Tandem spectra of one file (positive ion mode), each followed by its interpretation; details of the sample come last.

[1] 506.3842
- 81.071 | 53 "C6H9+"
- 93.070 | 39 "C7H9+"
- 95.086 | 76 "C7H11+"
- 107.086 | 62 "C8H11+"
- 109.102 | 56 "C8H13+"
- 119.086 | 38 "C9H11+"
- 121.102 | 44 "C9H13+"
- 135.117 | 39 "C10H15+"
- 191.179 | 100 "C14H23+"
- 193.159 | 45 "C13H21O+"
ID: Ion formula C30H52NO5+; adduct and structure open. Confidence 1.00. CE 27.5.

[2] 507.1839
- 127.000 | 3 "C3H4NaO4+"
- 169.047 | 9 "C6H10NaO4+"
- 245.063 | 2 "C8H14NaO7+"
- 259.131 | 7 "C14H20NaO3+"
- 287.038 | 8 "C9H12NaO9+"
- 289.053 | 7 "C9H14NaO9+"
- 421.183 | 9 "C20H30NaO8+ loss of C3H2O3"
- 463.194 | 58 "C22H32NaO9+ loss of CO2"
- 464.198 | 4
- 507.184 | 100 "C23H32NaO11+ precursor"
ID: Likely formula C23H32O11 ([M+Na]+, ion C23H32NaO11+). Confidence 0.98. CE 27.5.

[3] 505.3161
- 67.055 | 47 "C5H7+"
- 69.034 | 43 "C4H5O+"
- 69.071 | 45 "C5H9+"
- 81.071 | 100 "C6H9+"
- 93.070 | 41 "C7H9+"
- 95.086 | 96 "C7H11+"
- 107.086 | 44 "C8H11+"
- 109.102 | 59 "C8H13+"
- 119.086 | 39 "C9H11+"
- 121.101 | 35 "C9H13+"
ID: Ion formula C29H45O7+; adduct and structure open. Confidence 0.98. CE 27.5.

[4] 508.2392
- 85.029 | 76 "C4H5O2+"
- 107.086 | 57 "C8H11+"
- 119.086 | 53 "C9H11+"
- 121.102 | 55 "C9H13+"
- 127.039 | 54 "C6H7O3+"
- 149.096 | 100 "C10H13O+"
- 159.117 | 54 "C12H15+"
- 177.127 | 89 "C12H17O+"
- 195.138 | 79 "C12H19O2+"
- 207.138 | 63 "C13H19O2+"
ID: Likely formula C22H34O12 ([M+NH4]+, ion C22H38NO12+). Confidence 1.00. CE 27.5.

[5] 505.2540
- 55.055 | 11 "C4H7+"
- 69.071 | 14 "C5H9+"
- 81.071 | 5 "C6H9+"
- 83.086 | 10 "C6H11+"
- 95.086 | 5 "C7H11+"
- 97.102 | 6 "C7H13+"
- 121.101 | 5 "C9H13+"
- 195.003 | 100 "C3H9NaO6P+"
- 311.258 | 17 "C19H35O3+"
- 505.251 | 9 "C22H43NaO9P+ precursor"
ID: Likely formula C22H43O9P ([M+Na]+, ion C22H43NaO9P+). Confidence 0.96. CE 27.5.

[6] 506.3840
- 95.086 | 82 "C7H11+"
- 107.086 | 72 "C8H11+"
- 119.086 | 55 "C9H11+"
- 121.101 | 70 "C9H13+"
- 135.117 | 55 "C10H15+"
- 149.133 | 53 "C11H17+"
- 163.148 | 68 "C12H19+"
- 191.180 | 76 "C14H23+"
- 193.159 | 84 "C13H21O+"
- 383.331 | 100 "C27H43O+"
ID: Likely formula C30H48O5 ([M+NH4]+, ion C30H52NO5+). Confidence 0.94. CE 27.5.
Possible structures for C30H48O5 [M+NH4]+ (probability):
Asiatic Acid, CC1CCC2(C(=O)O)CCC3(C)C(=CCC4C5(C)CC(O)C(O)C(C)(CO)C5CCC43C)C2C1C (0.06)
CC1(C)CCC2(C(=O)O)CCC3(C)C(=CCC4C(C)(CCC(=O)O)C(C(C)(C)O)CCC43C)C2C1 (0.05)
arjunic acid, CC1(C)CCC2(C(=O)O)CCC3(C)C(=CCC4C5(C)CC(O)C(O)C(C)(C)C5CCC43C)C2C1O (0.04)
bayogenin, CC1(C)CCC2(C(=O)O)CCC3(C)C(=CCC4C5(C)CC(O)C(O)C(C)(CO)C5CCC43C)C2C1 (0.03)
nipponogenin E, CC1(CO)CCC2(C(=O)O)CCC3(C)C(=CCC4C5(C)CCC(O)C(C)(CO)C5CCC43C)C2C1 (0.03)
not listed (0.79)

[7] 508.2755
- 85.029 | 22 "C4H5O2+"
- 87.008 | 10 "C3H3O3+"
- 95.086 | 24 "C7H11+"
- 109.102 | 24 "C8H13+"
- 123.117 | 16 "C9H15+"
- 127.039 | 13 "C6H7O3+"
- 179.180 | 23 "C13H23+"
- 189.164 | 15 "C14H21+"
- 207.175 | 28 "C14H23O+"
- 225.185 | 100 "C14H25O2+"
ID: Likely formula C23H38O11 ([M+NH4]+, ion C23H42NO11+). Confidence 0.96. CE 27.5.

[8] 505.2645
- 81.071 | 100 "C6H9+"
- 85.029 | 31 "C4H5O2+"
- 93.071 | 39 "C7H9+"
- 105.070 | 38 "C8H9+"
- 107.086 | 53 "C8H11+"
- 109.102 | 41 "C8H13+"
- 119.086 | 64 "C9H11+"
- 133.101 | 38 "C10H13+"
- 135.117 | 89 "C10H15+"
- 203.180 | 51 "C15H23+"
ID: Likely formula C24H40O11 ([M+H]+, ion C24H41O11+). Confidence 0.91. CE 27.5.

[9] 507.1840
- 71.050 | 7 "C4H7O+"
- 137.060 | 6 "C8H9O2+"
- 241.120 | 5 "C14H18NaO2+"
- 243.136 | 6 "C14H20NaO2+"
- 259.130 | 11
- 287.035 | 5
- 289.052 | 5
- 421.183 | 12 "C20H30NaO8+ loss of C3H2O3"
- 463.194 | 69 "C22H32NaO9+ loss of CO2"
- 507.184 | 100 "C23H32NaO11+ precursor"
ID: Likely formula C23H32O11 ([M+Na]+, ion C23H32NaO11+). Confidence 0.96. CE 27.5.

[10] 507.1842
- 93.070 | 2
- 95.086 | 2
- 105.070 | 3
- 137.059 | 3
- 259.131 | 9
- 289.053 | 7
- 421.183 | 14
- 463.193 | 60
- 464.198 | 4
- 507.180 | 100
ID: No annotation. CE 27.5.

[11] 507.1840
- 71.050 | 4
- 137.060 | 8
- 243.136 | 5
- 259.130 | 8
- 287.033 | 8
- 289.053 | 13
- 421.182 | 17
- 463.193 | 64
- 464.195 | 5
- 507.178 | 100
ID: Unknown. CE 27.5.

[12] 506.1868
- 85.029 | 13 "C4H5O2+"
- 91.055 | 9 "C7H7+"
- 119.049 | 20 "C8H7O+"
- 147.044 | 100 "C9H7O2+"
- 165.055 | 47 "C9H9O3+"
- 175.075 | 5 "C11H11O2+"
- 177.055 | 6 "C10H9O3+"
- 203.070 | 7 "C12H11O3+"
- 249.076 | 12 "C13H13O5+"
- 309.097 | 6 "C15H17O7+"
ID: Likely formula C21H28O13 ([M+NH4]+, ion C21H32NO13+). Likely class: Cinnamic acids and derivatives. Confidence 0.96. CE 27.5.
Possible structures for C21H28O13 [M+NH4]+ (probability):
O=C(C=Cc1ccc(OC2OC(CO)C(O)C(O)C2O)cc1)OC1OC(CO)C(O)C(O)C1O (in silico) (0.20)
not listed (0.80)

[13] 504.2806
- 81.071 | 14 "C6H9+"
- 95.086 | 21 "C7H11+"
- 105.070 | 13 "C8H9+"
- 109.102 | 23 "C8H13+"
- 119.086 | 13 "C9H11+"
- 121.102 | 12 "C9H13+"
- 133.101 | 15 "C10H13+"
- 147.117 | 19 "C11H15+"
- 203.180 | 100 "C15H23+"
- 205.195 | 12 "C15H25+"
ID: Likely formula C24H38O10 ([M+NH4]+, ion C24H42NO10+). Likely class: Prenol lipids. Confidence 0.97. CE 27.5.

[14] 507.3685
- 69.071 | 33 "C5H9+"
- 81.071 | 38 "C6H9+"
- 95.086 | 53 "C7H11+"
- 107.086 | 45 "C8H11+"
- 109.102 | 43 "C8H13+"
- 121.101 | 49 "C9H13+"
- 123.117 | 32 "C9H15+"
- 135.117 | 27 "C10H15+"
- 425.342 | 74 "C29H45O2+ loss of CH6O4"
- 443.352 | 100 "C29H47O3+ loss of CH2O2 + H2O"
ID: Ion formula C30H51O6+; adduct and structure open. Confidence 1.00. CE 27.5.

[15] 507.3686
- 69.071 | 19 "C5H9+"
- 81.071 | 31 "C6H9+"
- 93.070 | 17 "C7H9+"
- 95.086 | 44 "C7H11+"
- 107.086 | 29 "C8H11+"
- 109.102 | 35 "C8H13+"
- 121.102 | 44 "C9H13+"
- 123.117 | 31 "C9H15+"
- 425.342 | 72 "C29H45O2+ loss of CH6O4"
- 443.352 | 100 "C29H47O3+ loss of CH2O2 + H2O"
ID: Ion formula C30H51O6+; adduct and structure open. Confidence 1.00. CE 27.5.

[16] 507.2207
- 69.886 | 3
- 81.071 | 4 "C6H9+"
- 105.071 | 6 "C8H9+"
- 107.086 | 4 "C8H11+"
- 133.101 | 3 "C10H13+"
- 245.064 | 4 "C8H14NaO7+"
- 289.054 | 5 "C9H14NaO9+"
- 421.220 | 12 "C21H34NaO7+ loss of C3H2O3"
- 463.230 | 44 "C23H36NaO8+ loss of CO2"
- 507.221 | 100 "C24H36NaO10+ precursor"
ID: Likely formula C24H36O10 ([M+Na]+, ion C24H36NaO10+). Likely class: Prenol lipids. Confidence 0.96. CE 27.5.

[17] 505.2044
- 95.086 | 3 "C7H11+"
- 107.086 | 2 "C8H11+"
- 119.086 | 3 "C9H11+"
- 137.060 | 3 "C8H9O2+"
- 289.053 | 4 "C9H14NaO9+"
- 419.205 | 4 "C21H32NaO7+ loss of C3H2O3"
- 456.323 | 2
- 457.323 | 5
- 461.217 | 21 "C23H34NaO8+ loss of CO2"
- 505.205 | 100 "C24H34NaO10+ precursor"
ID: Likely formula C24H34O10 ([M+Na]+, ion C24H34NaO10+). Confidence 0.97. CE 27.5.

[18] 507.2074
- 55.019 | 30 "C3H3O+"
- 81.071 | 36 "C6H9+"
- 93.070 | 32 "C7H9+"
- 101.024 | 31 "C4H5O3+"
- 111.081 | 43 "C7H11O+"
- 147.117 | 29 "C11H15+"
- 161.044 | 100 "C6H9O5+"
- 169.122 | 47 "C10H17O2+"
- 193.122 | 28 "C12H17O2+"
- 211.133 | 29 "C12H19O3+"
ID: Best ion formula, uncertain: C22H35O13+. Confidence 0.83. CE 27.5.

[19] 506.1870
- 69.034 | 45 "C4H5O+"
- 81.034 | 47 "C5H5O+"
- 85.029 | 72 "C4H5O2+"
- 87.008 | 44 "C3H3O3+"
- 97.029 | 47 "C5H5O2+"
- 109.029 | 100 "C6H5O2+"
- 127.039 | 99 "C6H7O3+"
- 159.029 | 75 "C6H7O5+"
- 205.034 | 80 "C7H9O7+"
- 331.066 | 50 "C13H15O10+"
ID: Likely formula C21H28O13 ([M+NH4]+, ion C21H32NO13+). Confidence 0.96. CE 27.5.

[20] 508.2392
- 85.029 | 68 "C4H5O2+"
- 107.086 | 59 "C8H11+"
- 119.086 | 52 "C9H11+"
- 121.101 | 56 "C9H13+"
- 127.039 | 46 "C6H7O3+"
- 159.117 | 51 "C12H15+"
- 163.112 | 62 "C11H15O+"
- 177.127 | 100 "C12H17O+"
- 195.138 | 91 "C12H19O2+"
- 207.138 | 70 "C13H19O2+"
ID: Likely formula C22H34O12 ([M+NH4]+, ion C22H38NO12+). Confidence 1.00. CE 27.5.

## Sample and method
Species named by the depositors: Platycodon grandiflorus
MS platform: Q Exactive
Title: Reference metabolome of Platycodon grandiflorus, several tissues, redundant spectra removed
